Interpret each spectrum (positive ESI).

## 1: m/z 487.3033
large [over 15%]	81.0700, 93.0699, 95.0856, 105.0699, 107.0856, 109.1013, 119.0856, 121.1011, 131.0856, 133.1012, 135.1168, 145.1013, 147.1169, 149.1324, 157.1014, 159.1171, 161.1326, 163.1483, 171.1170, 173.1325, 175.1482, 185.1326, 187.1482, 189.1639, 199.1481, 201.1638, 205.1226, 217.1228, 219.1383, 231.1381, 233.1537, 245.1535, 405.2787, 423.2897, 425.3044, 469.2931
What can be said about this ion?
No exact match. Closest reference: ilexgeninA, CC1CCC2(C(=O)O)CCC3(C)C(=CCC4C5(C)CCC(O)C(C)(C(=O)O)C5CCC43C)C2C1(C)O ([M+H]+ 503.3367), shifted by -16.0313 (-CH4). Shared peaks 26, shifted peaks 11. Likely C29H42O6, observed as [M+H]+. The scaffold is a hypothesis. Elutes at 4.1 min.
Peak formulas, by exact mass: m/z 469.2931 C29H41O5+ | m/z 425.3044 C28H41O3+ | m/z 423.2897 C28H39O3+ | m/z 405.2787 C28H37O2+ | m/z 231.1381 C15H19O2+ | m/z 219.1383 C14H19O2+ | m/z 205.1226 C13H17O2+ | m/z 201.1638 C15H21+ | m/z 199.1481 C15H19+ | m/z 189.1639 C14H21+ | m/z 187.1482 C14H19+ | m/z 185.1326 C14H17+ | m/z 175.1482 C13H19+ | m/z 173.1325 C13H17+ | m/z 171.1170 C13H15+ | m/z 163.1483 C12H19+ | m/z 161.1326 C12H17+ | m/z 159.1171 C12H15+ | m/z 157.1014 C12H13+ | m/z 149.1324 C11H17+ | m/z 147.1169 C11H15+ | m/z 145.1013 C11H13+ | m/z 135.1168 C10H15+ | m/z 133.1012 C10H13+ | m/z 131.0856 C10H11+ | m/z 121.1011 C9H13+ | m/z 119.0856 C9H11+ | m/z 109.1013 C8H13+ | m/z 107.0856 C8H11+ | m/z 105.0699 C8H9+ | m/z 95.0856 C7H11+ | m/z 93.0699 C7H9+ | m/z 81.0700 C6H9+

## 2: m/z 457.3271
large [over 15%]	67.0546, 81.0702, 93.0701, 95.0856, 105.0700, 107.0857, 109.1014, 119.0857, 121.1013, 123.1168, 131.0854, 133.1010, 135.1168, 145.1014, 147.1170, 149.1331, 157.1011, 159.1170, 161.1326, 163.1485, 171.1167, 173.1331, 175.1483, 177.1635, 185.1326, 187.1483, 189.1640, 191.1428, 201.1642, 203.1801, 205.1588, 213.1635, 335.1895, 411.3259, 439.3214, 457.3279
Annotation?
Ion formula C29H45O4+; adduct and structure open. Elutes at 4.2 min.
Peak formulas, by exact mass: m/z 457.3279 C29H45O4+ precursor | m/z 439.3214 C29H43O3+ | m/z 411.3259 C28H43O2+ | m/z 213.1635 C16H21+ | m/z 205.1588 C14H21O+ | m/z 203.1801 C15H23+ | m/z 201.1642 C15H21+ | m/z 191.1428 C13H19O+ | m/z 189.1640 C14H21+ | m/z 187.1483 C14H19+ | m/z 185.1326 C14H17+ | m/z 177.1635 C13H21+ | m/z 175.1483 C13H19+ | m/z 173.1331 C13H17+ | m/z 171.1167 C13H15+ | m/z 163.1485 C12H19+ | m/z 161.1326 C12H17+ | m/z 159.1170 C12H15+ | m/z 157.1011 C12H13+ | m/z 149.1331 C11H17+ | m/z 147.1170 C11H15+ | m/z 145.1014 C11H13+ | m/z 135.1168 C10H15+ | m/z 133.1010 C10H13+ | m/z 131.0854 C10H11+ | m/z 123.1168 C9H15+ | m/z 121.1013 C9H13+ | m/z 119.0857 C9H11+ | m/z 109.1014 C8H13+ | m/z 107.0857 C8H11+ | m/z 105.0700 C8H9+ | m/z 95.0856 C7H11+ | m/z 93.0701 C7H9+ | m/z 81.0702 C6H9+ | m/z 67.0546 C5H7+

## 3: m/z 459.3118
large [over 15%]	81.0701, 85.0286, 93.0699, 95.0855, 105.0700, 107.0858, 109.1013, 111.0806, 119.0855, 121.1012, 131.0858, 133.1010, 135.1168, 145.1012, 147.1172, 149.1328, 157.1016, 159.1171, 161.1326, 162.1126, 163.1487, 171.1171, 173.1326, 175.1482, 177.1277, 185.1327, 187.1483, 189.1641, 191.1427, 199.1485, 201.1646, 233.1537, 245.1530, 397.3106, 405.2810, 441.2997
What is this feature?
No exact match. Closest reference: 3-O-Acetyl-16alpha-hydroxytrametenolic acid, CC(=O)OC1CCC2(C)C3=C(CCC2C1(C)C)C1(C)CC(O)C(C(CCC=C(C)C)C(=O)O)C1(C)CC3 ([M+H]+ 515.3731), shifted by -56.0626 (-C4H8). 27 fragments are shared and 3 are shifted. Likely C28H42O5, observed as [M+H]+. The scaffold is a hypothesis. Elutes at 4.1 min.
Peak formulas, by exact mass: m/z 201.1646 C15H21+ | m/z 199.1485 C15H19+ | m/z 189.1641 C14H21+ | m/z 187.1483 C14H19+ | m/z 185.1327 C14H17+ | m/z 175.1482 C13H19+ | m/z 173.1326 C13H17+ | m/z 171.1171 C13H15+ | m/z 163.1487 C12H19+ | m/z 161.1326 C12H17+ | m/z 159.1171 C12H15+ | m/z 157.1016 C12H13+ | m/z 149.1328 C11H17+ | m/z 147.1172 C11H15+ | m/z 145.1012 C11H13+ | m/z 135.1168 C10H15+ | m/z 133.1010 C10H13+ | m/z 131.0858 C10H11+ | m/z 121.1012 C9H13+ | m/z 119.0855 C9H11+ | m/z 109.1013 C8H13+ | m/z 107.0858 C8H11+ | m/z 105.0700 C8H9+ | m/z 95.0855 C7H11+ | m/z 93.0699 C7H9+ | m/z 81.0701 C6H9+

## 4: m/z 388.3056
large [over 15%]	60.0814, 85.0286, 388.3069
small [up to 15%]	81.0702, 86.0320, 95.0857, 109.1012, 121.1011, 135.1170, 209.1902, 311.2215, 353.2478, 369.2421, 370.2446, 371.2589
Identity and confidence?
acylcarnitine; CAR 14:0;O; C21H41NO5; [M+H]+. The places of the oxygens and of any double bond are not determined. Elutes at 4.1 min.
Peak formulas, by exact mass: m/z 388.3069 C21H42NO5+ precursor | m/z 311.2215 C18H31O4+ | m/z 135.1170 C10H15+ | m/z 121.1011 C9H13+ | m/z 109.1012 C8H13+ | m/z 95.0857 C7H11+ | m/z 85.0286 C4H5O2+ | m/z 81.0702 C6H9+ | m/z 60.0814 C3H10N+

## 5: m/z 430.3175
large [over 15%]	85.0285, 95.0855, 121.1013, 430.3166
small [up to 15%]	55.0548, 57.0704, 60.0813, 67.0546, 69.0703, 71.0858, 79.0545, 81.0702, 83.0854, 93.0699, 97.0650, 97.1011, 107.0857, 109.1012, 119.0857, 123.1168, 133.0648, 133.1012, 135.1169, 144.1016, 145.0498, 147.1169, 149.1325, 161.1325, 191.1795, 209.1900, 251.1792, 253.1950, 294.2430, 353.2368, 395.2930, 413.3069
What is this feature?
Lipid: CAR 16:1;O2 (C23H43NO6, [M+H]+). Elutes at 4.2 min.
Peak formulas, by exact mass: m/z 430.3166 C23H44NO6+ precursor | m/z 294.2430 C18H32NO2+ | m/z 209.1900 C14H25O+ | m/z 191.1795 C14H23+ | m/z 161.1325 C12H17+ | m/z 149.1325 C11H17+ | m/z 147.1169 C11H15+ | m/z 145.0498 C6H9O4+ | m/z 144.1016 C7H14NO2+ | m/z 135.1169 C10H15+ | m/z 133.1012 C10H13+ | m/z 133.0648 C9H9O+ | m/z 123.1168 C9H15+ | m/z 121.1013 C9H13+ | m/z 119.0857 C9H11+ | m/z 109.1012 C8H13+ | m/z 107.0857 C8H11+ | m/z 97.1011 C7H13+ | m/z 97.0650 C6H9O+ | m/z 95.0855 C7H11+ | m/z 93.0699 C7H9+ | m/z 85.0285 C4H5O2+ | m/z 83.0854 C6H11+ | m/z 81.0702 C6H9+ | m/z 79.0545 C6H7+ | m/z 71.0858 C5H11+ | m/z 69.0703 C5H9+ | m/z 67.0546 C5H7+ | m/z 60.0813 C3H10N+ | m/z 57.0704 C4H9+ | m/z 55.0548 C4H7+

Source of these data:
Species: Mus musculus
MS platform: Q Exactive
Preparation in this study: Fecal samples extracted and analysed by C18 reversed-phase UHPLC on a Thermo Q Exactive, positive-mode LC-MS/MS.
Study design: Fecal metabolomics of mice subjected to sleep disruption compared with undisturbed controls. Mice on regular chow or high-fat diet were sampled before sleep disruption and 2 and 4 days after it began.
Time: day 4 of sleep disruption
Medium: regular chow diet
Latitude and longitude as deposited: 42.06 N, 87.67 W
Strain: C57BL/6N
Treatment: sleep disruption
Method: C18 RP UHPLC, Q Exactive, positive mode
Material: feces
Project: ONR MouseStudy
